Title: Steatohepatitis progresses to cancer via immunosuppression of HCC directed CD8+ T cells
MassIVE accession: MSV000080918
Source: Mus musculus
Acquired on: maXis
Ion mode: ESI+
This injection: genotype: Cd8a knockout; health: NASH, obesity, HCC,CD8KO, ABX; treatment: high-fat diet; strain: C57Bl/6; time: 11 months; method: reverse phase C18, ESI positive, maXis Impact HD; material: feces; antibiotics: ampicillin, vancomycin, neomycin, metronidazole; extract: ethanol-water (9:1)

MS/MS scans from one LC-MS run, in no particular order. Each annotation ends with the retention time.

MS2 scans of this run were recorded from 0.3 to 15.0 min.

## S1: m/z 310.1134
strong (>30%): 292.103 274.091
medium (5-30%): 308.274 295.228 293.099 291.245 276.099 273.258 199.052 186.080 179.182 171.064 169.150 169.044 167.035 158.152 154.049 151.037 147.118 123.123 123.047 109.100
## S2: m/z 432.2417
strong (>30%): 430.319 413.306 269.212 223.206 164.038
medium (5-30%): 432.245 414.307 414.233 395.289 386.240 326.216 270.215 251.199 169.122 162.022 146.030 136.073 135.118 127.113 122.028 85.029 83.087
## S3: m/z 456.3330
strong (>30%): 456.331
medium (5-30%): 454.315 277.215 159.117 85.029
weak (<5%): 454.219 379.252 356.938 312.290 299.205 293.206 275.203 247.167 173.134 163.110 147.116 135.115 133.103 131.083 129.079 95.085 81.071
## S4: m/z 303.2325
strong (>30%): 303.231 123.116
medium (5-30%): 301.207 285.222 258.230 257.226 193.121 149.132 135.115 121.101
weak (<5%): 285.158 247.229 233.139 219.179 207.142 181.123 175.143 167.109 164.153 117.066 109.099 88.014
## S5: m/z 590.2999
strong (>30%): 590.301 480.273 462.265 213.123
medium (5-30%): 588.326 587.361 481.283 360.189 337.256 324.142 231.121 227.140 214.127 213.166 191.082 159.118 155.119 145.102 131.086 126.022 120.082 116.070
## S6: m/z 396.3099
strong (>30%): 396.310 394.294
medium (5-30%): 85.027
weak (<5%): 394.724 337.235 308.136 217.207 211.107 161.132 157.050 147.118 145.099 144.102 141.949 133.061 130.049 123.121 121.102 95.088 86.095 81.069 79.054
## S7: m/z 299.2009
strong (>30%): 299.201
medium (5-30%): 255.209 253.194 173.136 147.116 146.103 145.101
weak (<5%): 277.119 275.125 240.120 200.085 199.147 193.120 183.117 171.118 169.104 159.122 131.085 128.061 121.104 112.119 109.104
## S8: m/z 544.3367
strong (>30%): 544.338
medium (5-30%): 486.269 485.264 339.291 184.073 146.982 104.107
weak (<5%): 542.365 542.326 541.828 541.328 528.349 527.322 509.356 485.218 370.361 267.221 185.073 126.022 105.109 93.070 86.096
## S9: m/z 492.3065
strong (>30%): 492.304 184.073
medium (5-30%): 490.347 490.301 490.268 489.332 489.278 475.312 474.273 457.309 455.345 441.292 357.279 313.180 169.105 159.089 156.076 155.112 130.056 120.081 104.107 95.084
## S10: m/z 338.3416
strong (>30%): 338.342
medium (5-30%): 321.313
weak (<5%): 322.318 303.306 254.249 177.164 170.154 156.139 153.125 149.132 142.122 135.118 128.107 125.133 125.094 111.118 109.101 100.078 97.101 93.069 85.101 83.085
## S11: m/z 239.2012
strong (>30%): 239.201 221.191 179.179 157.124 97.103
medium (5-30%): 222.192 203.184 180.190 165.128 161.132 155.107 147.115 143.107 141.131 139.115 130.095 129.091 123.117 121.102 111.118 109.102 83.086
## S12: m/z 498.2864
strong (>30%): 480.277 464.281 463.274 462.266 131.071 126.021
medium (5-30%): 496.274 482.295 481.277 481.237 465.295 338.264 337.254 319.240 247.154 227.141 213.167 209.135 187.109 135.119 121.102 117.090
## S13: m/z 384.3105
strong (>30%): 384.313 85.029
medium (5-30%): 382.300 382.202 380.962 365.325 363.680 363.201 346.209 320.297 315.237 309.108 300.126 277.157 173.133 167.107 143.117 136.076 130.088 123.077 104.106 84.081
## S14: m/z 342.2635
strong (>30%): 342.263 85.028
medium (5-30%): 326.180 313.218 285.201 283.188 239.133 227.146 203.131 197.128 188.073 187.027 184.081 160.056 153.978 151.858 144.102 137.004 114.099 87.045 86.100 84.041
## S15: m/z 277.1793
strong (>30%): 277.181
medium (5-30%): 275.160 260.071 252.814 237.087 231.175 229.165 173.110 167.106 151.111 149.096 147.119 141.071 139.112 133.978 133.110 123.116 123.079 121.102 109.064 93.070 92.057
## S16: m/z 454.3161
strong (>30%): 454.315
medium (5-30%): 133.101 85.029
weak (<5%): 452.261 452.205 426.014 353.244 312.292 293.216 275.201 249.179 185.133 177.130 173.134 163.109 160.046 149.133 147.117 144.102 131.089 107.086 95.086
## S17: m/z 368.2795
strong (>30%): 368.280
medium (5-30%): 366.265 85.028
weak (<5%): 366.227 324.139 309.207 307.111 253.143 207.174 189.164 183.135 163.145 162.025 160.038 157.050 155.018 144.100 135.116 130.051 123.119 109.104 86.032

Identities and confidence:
S1 (310.1134): The ion is C11H20NO9+. Observed at 9.8 min.
Peaks: 292.103 = C11H18NO8+ loss of H2O | 274.091 = C11H16NO7+ loss of 2 H2O | 171.064 = C8H11O4+ | 167.035 = C8H7O4+ | 154.049 = C7H8NO3+ | 109.100 = C8H13+
Candidates for C11H19NO9 [M+H]+, with the chance of each: 0.25 N-acetylneuraminate, CC(=O)NC1C(O)CC(O)(C(=O)O)OC1C(O)C(O)CO | 0.12 CC(=O)NC(C(O)C(O)CO)C1OC(O)(C(=O)O)CC1O | 0.11 Aceneuramic acid, CC(=O)NC(C(O)CC(=O)C(=O)O)C(O)C(O)C(O)CO | 0.07 CC(=O)NC1C(O)CC2(OC1C(O)C(O)CO)OC2(O)O | 0.45 other
S2 (432.2417): Likely formula C21H37NO6S ([M+H]+, ion C21H38NO6S+). Likely class: Carboxylic acids and derivatives. Observed at 6.0 min.
Peaks: 432.245 = C21H38NO6S+ precursor | 414.233 = C21H36NO5S+ loss of H2O | 326.216 = C18H32NO2S+ | 269.212 = C16H29O3+ | 251.199 = C16H27O2+ | 223.206 = C15H27O+ | 169.122 = C10H17O2+ | 164.038 = C5H10NO3S+ | 162.022 = C5H8NO3S+ | 135.118 = C10H15+ | 127.113 = C8H15O+ | 122.028 = C3H8NO2S+ | 85.029 = C4H5O2+ | 83.087 = C6H11+
S3 (456.3330): Lipid: CAR 18:2;O2 (C25H45NO6, [M+H]+). Observed at 5.8 min.
Peaks: 456.331 = C25H46NO6+ precursor | 312.290 = C19H38NO2+ | 277.215 = C18H29O2+ | 247.167 = C16H23O2+ | 173.134 = C13H17+ | 163.110 = C11H15O+ | 159.117 = C12H15+ | 147.116 = C11H15+ | 135.115 = C10H15+ | 133.103 = C10H13+ | 95.085 = C7H11+ | 85.029 = C4H5O2+ | 81.071 = C6H9+
S4 (303.2325): The ion is C20H31O2+. Observed at 9.1 min.
Peaks: 303.231 = C20H31O2+ precursor | 285.222 = C20H29O+ loss of H2O | 257.226 = C19H29+ loss of CH2O2 | 193.121 = C12H17O2+ | 181.123 = C11H17O2+ | 149.132 = C11H17+ | 135.115 = C10H15+ | 123.116 = C9H15+ | 121.101 = C9H13+
Candidates for C20H30O2 [M+H]+, with the chance of each: 0.25 C=CC1(C)C=C2CCC3C(C)(C(=O)O)CCCC3(C)C2CC1 | 0.05 (5xi,9xi,13alpha)-Pimara-7,15-dien-18-oic acid, C=CC1(C)CCC2C(=CCC3C(C)(C(=O)O)CCCC23C)C1 | 0.70 other
S5 (590.2999): Likely formula C29H43N5O6S ([M+H]+, ion C29H44N5O6S+). Likely class: Polypeptides. Observed at 4.1 min.
Peaks: 590.301 = C29H44N5O6S+ precursor | 227.140 = C11H19N2O3+ | 213.123 = C10H17N2O3+ | 191.082 = C10H11N2O2+ | 159.118 = C12H15+ | 155.119 = C8H15N2O+ | 145.102 = C11H13+ | 131.086 = C10H11+ | 126.022 = C2H8NO3S+ | 120.082 = C8H10N+ | 116.070 = C5H10NO2+
Candidates for C29H43N5O6S [M+H]+, with the chance of each: 0.10 CSCCC(NC(=O)C(N)C(C)C)C(=O)NC(Cc1ccccc1)C(=O)N1CCCC1C(=O)N1CCCC1C(=O)O (in silico) | 0.90 other
S6 (396.3099): Fragments are those of a acylcarnitine. Mass fits CAR 16:2, C23H41NO4, as [M+H]+. Observed at 6.8 min.
Peaks: 396.310 = C23H42NO4+ precursor | 337.235 = C20H33O4+ loss of C3H9N | 161.132 = C12H17+ | 157.050 = C7H9O4+ | 144.102 = C7H14NO2+ | 130.049 = C5H8NO3+ | 121.102 = C9H13+ | 86.095 = C5H12N+ | 85.027 = C4H5O2+ | 81.069 = C6H9+ | 79.054 = C6H7+
S7 (299.2009): The ion is C20H27O2+. Observed at 6.2 min.
Peaks: 299.201 = C20H27O2+ precursor | 255.209 = C19H27+ loss of CO2 | 253.194 = C19H25+ loss of CH2O2 | 199.147 = C15H19+ | 193.120 = C12H17O2+ | 183.117 = C14H15+ | 171.118 = C13H15+ | 147.116 = C11H15+ | 145.101 = C11H13+ | 131.085 = C10H11+
S8 (544.3367): The ion is C26H52NNaO7P+. Likely class: Glycerophospholipids. Observed at 7.7 min.
Peaks: 544.338 = C26H52NNaO7P+ precursor | 485.264 = C23H43NaO7P+ loss of C3H9N | 339.291 = C21H39O3+ | 146.982 = C2H5NaO4P+ | 104.107 = C5H14NO+ | 93.070 = C7H9+ | 86.096 = C5H12N+
S9 (492.3065): [M+H]+ of LPC 16:2, C24H46NO7P (rule-based lipid annotation). Observed at 6.4 min.
Peaks: 492.304 = C24H47NO7P+ precursor | 184.073 = C5H15NO4P+ | 120.081 = C8H10N+ | 104.107 = C5H14NO+ | 95.084 = C7H11+
S10 (338.3416): The ion is C22H44NO+. Likely class: Fatty Acyls. Observed at 11.5 min.
Peaks: 338.342 = C22H44NO+ precursor | 321.313 = C22H41O+ loss of NH3 | 303.306 = C22H39+ loss of H2O + NH3 | 254.249 = C16H32NO+ loss of C6H12 | 177.164 = C13H21+ | 170.154 = C10H20NO+ | 156.139 = C9H18NO+ | 149.132 = C11H17+ | 142.122 = C8H16NO+ | 135.118 = C10H15+ | 128.107 = C7H14NO+ | 125.133 = C9H17+ | 111.118 = C8H15+ | 109.101 = C8H13+ | 97.101 = C7H13+ | 93.069 = C7H9+ | 85.101 = C6H13+ | 83.085 = C6H11+
S11 (239.2012): Likely formula C15H26O2 ([M+H]+, ion C15H27O2+). Observed at 8.0 min.
Peaks: 239.201 = C15H27O2+ precursor | 221.191 = C15H25O+ loss of H2O | 179.179 = C13H23+ loss of C2H4O2 | 165.128 = C11H17O+ loss of C4H10O | 161.132 = C12H17+ loss of C3H10O2 | 157.124 = C9H17O2+ loss of C6H10 | 155.107 = C9H15O2+ loss of C6H12 | 143.107 = C8H15O2+ loss of C7H12 | 129.091 = C7H13O2+ | 123.117 = C9H15+ | 121.102 = C9H13+ | 111.118 = C8H15+ | 109.102 = C8H13+ | 83.086 = C6H11+
S12 (498.2864): [M+H-H2O]+ of C26H45NO7S: Taurocholic acid, CC(CCC(=O)NCCS(=O)(=O)O)C1CCC2C3C(O)CC4CC(O)CCC4(C)C3CC(O)C12C, or an isomer much like it. Observed at 5.2 min.
Peaks: 480.277 = C26H42NO5S+ loss of H2O | 462.266 = C26H40NO4S+ loss of 2 H2O | 319.240 = C24H31+ | 227.141 = C16H19O+ | 213.167 = C13H25S+ | 209.135 = C13H21S+ | 131.071 = C6H11O3+ | 126.021 = C2H8NO3S+ | 121.102 = C9H13+ | 117.090 = C6H13O2+
Candidates, with the chance of each: 0.44 Taurocholic acid, CC(CCC(=O)NCCS(=O)(=O)O)C1CCC2C3C(O)CC4CC(O)CCC4(C)C3CC(O)C12C as [M+H-H2O]+ | 0.04 CC(CCC(=O)NCCS(=O)(=O)O)C1CCC2C3=CCC4CC(O)CCC4(C)C3CC(O)C21C as [M+H]+ (in silico) | 0.03 taurohyocholic acid, CC(CCC(=O)NCCS(=O)(=O)O)C1CCC2C3C(O)C(O)C4CC(O)CCC4(C)C3CCC12C as [M+H-H2O]+ | 0.49 other
S13 (384.3105): Lipid: CAR 15:1 (C22H41NO4, [M+H]+). Observed at 7.2 min.
Peaks: 384.313 = C22H42NO4+ precursor | 320.297 = C21H38NO+ loss of CH2O2 + H2O | 173.133 = C13H17+ | 167.107 = C10H15O2+ | 136.076 = C8H10NO+ | 130.088 = C6H12NO2+ | 104.106 = C5H14NO+ | 85.029 = C4H5O2+ | 84.081 = C5H10N+
S14 (342.2635): [M+H]+ of CAR 12:1, C19H35NO4 (rule-based lipid annotation). Observed at 5.8 min.
Peaks: 342.263 = C19H36NO4+ precursor | 283.188 = C16H27O4+ loss of C3H9N | 144.102 = C7H14NO2+ | 87.045 = C4H7O2+ | 85.028 = C4H5O2+
S15 (277.1793): The ion is C17H25O3+. Observed at 4.9 min.
Peaks: 277.181 = C17H25O3+ precursor | 231.175 = C16H23O+ loss of CH2O2 | 167.106 = C10H15O2+ | 151.111 = C10H15O+ | 149.096 = C10H13O+ | 141.071 = C11H9+ | 139.112 = C9H15O+ | 123.116 = C9H15+ | 123.079 = C8H11O+ | 121.102 = C9H13+ | 109.064 = C7H9O+ | 93.070 = C7H9+
Candidates for C17H24O3 [M+H]+, with the chance of each: 0.19 13-Keto-8(14)-Podocarpen-18-oic acid, CC1(C(=O)O)CCCC2(C)C3CCC(=O)C=C3CCC12 | 0.81 other
S16 (454.3161): Lipid: CAR 18:3;O2 (C25H43NO6, [M+H]+). Observed at 5.6 min.
Peaks: 454.315 = C25H44NO6+ precursor | 353.244 = C24H33O2+ | 312.292 = C19H38NO2+ | 275.201 = C18H27O2+ | 185.133 = C14H17+ | 173.134 = C13H17+ | 149.133 = C11H17+ | 147.117 = C11H15+ | 144.102 = C7H14NO2+ | 133.101 = C10H13+ | 107.086 = C8H11+ | 95.086 = C7H11+ | 85.029 = C4H5O2+
S17 (368.2795): Fragments are those of a acylcarnitine. Mass fits CAR 14:2, C21H37NO4, as [M+H]+. Observed at 6.0 min.
Peaks: 368.280 = C21H38NO4+ precursor | 309.207 = C18H29O4+ loss of C3H9N | 253.143 = C14H21O4+ | 207.174 = C14H23O+ | 189.164 = C14H21+ | 157.050 = C7H9O4+ | 144.100 = C7H14NO2+ | 135.116 = C10H15+ | 130.051 = C5H8NO3+ | 85.028 = C4H5O2+
